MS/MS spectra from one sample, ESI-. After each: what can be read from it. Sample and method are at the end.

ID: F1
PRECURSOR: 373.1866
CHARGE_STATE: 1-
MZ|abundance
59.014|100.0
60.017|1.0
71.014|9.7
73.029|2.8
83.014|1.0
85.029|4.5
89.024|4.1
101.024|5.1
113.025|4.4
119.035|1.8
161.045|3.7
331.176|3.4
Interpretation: Likely formula C18H30O8 ([M-H]-, ion C18H29O8-). Energy setting: 27.5.
Fragment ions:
  59.014: C2H3O2-
  71.014: C3H3O2-
  85.029: C4H5O2-
  89.024: C3H5O3-
  101.024: C4H5O3-
  113.025: C5H5O3-

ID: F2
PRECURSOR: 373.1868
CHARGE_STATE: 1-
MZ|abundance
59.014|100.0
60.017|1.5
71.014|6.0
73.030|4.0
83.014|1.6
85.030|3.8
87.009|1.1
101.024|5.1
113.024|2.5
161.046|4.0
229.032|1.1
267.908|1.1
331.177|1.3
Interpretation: Likely formula C18H30O8 ([M-H]-, ion C18H29O8-). Energy setting: 27.5.
Fragment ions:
  59.014: C2H3O2-
  71.014: C3H3O2-
  73.030: C3H5O2-
  101.024: C4H5O3-
  161.046: C6H9O5-

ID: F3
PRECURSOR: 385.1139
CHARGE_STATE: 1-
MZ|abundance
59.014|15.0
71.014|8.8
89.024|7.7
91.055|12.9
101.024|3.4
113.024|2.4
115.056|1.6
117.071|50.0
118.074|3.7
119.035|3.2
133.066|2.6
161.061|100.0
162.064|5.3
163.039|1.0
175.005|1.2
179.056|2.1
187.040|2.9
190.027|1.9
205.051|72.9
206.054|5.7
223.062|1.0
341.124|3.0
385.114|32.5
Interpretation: Likely formula C17H22O10 ([M-H]-, ion C17H21O10-). Energy setting: 27.5.
Fragment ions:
  59.014: C2H3O2-
  71.014: C3H3O2-
  89.024: C3H5O3-
  91.055: C7H7-
  117.071: C9H9-
  161.061: C10H9O2-
  205.051: C11H9O4- (C6H12O6 lost)
  385.114: precursor

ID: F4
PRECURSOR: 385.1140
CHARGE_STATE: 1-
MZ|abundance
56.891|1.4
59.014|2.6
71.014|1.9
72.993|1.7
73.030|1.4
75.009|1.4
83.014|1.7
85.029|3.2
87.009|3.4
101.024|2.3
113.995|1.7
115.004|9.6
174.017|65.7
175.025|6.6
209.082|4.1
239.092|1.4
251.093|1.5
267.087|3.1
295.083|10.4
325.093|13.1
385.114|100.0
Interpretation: The ion is C17H21O10-. Energy setting: 27.5.
Fragment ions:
  85.029: C4H5O2-
  87.009: C3H3O3-
  115.004: C4H3O4-
  174.017: C6H6O6-•
  175.025: C6H7O6-
  209.082: C11H13O4- (C6H8O6 lost)
  267.087: C13H15O6- (C4H6O4 lost)
  295.083: C14H15O7- (C3H6O3 lost)
  325.093: C15H17O8- (C2H4O2 lost)
  385.114: precursor

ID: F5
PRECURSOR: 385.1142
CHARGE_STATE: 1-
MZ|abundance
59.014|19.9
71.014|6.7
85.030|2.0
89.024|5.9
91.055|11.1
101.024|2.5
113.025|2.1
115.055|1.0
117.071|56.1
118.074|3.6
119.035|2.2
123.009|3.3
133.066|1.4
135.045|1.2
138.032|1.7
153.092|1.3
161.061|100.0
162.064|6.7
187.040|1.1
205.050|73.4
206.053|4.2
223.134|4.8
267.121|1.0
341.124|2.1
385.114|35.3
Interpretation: Likely formula C17H22O10 ([M-H]-, ion C17H21O10-). Energy setting: 27.5.
Fragment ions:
  59.014: C2H3O2-
  71.014: C3H3O2-
  89.024: C3H5O3-
  91.055: C7H7-
  117.071: C9H9-
  161.061: C10H9O2-
  205.050: C11H9O4- (C6H12O6 lost)
  223.134: C13H19O3- (C4H2O7 lost)
  385.114: precursor

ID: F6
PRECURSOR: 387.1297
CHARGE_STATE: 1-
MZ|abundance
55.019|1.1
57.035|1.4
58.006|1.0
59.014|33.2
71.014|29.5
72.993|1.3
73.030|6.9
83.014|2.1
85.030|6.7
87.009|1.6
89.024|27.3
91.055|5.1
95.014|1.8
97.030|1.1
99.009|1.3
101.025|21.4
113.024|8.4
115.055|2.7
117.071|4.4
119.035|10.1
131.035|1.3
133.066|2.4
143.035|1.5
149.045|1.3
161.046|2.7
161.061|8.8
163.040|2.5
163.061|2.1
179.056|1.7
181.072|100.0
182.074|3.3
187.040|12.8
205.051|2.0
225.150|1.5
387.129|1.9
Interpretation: Likely formula C17H24O10 ([M-H]-, ion C17H23O10-). Energy setting: 27.5.
Fragment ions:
  59.014: C2H3O2-
  71.014: C3H3O2-
  73.030: C3H5O2-
  85.030: C4H5O2-
  89.024: C3H5O3-
  91.055: C7H7-
  101.025: C4H5O3-
  113.024: C5H5O3-
  117.071: C9H9-
  119.035: C4H7O4-
  161.061: C10H9O2-
  181.072: C6H13O6-
  187.040: C11H7O3-
  387.129: precursor

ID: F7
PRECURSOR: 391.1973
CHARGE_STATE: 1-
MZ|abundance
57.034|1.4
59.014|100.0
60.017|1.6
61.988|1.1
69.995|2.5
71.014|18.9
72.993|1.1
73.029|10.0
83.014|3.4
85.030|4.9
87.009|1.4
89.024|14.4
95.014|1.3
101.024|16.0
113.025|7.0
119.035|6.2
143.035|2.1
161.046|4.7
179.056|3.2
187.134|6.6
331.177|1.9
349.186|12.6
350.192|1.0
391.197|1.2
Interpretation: The ion is C18H31O9-. Likely class: Fatty Acyls. Energy setting: 27.5.
Fragment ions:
  59.014: C2H3O2-
  71.014: C3H3O2-
  73.029: C3H5O2-
  85.030: C4H5O2-
  89.024: C3H5O3-
  101.024: C4H5O3-
  113.025: C5H5O3-
  119.035: C4H7O4-
  161.046: C6H9O5-
  187.134: C10H19O3-
  391.197: precursor

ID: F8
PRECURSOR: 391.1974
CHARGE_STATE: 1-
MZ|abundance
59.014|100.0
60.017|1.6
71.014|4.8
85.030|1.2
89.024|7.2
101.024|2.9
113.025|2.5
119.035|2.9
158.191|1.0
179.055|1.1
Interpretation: The ion is C18H31O9-. Likely class: Fatty Acyls. Energy setting: 27.5.
Fragment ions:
  59.014: C2H3O2-
  71.014: C3H3O2-
  89.024: C3H5O3-

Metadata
Study organism: Arundina graminifolia
Mass spectrometer: Q Exactive
Data set: Reference metabolome of Arundina graminifolia, several tissues, redundant spectra removed
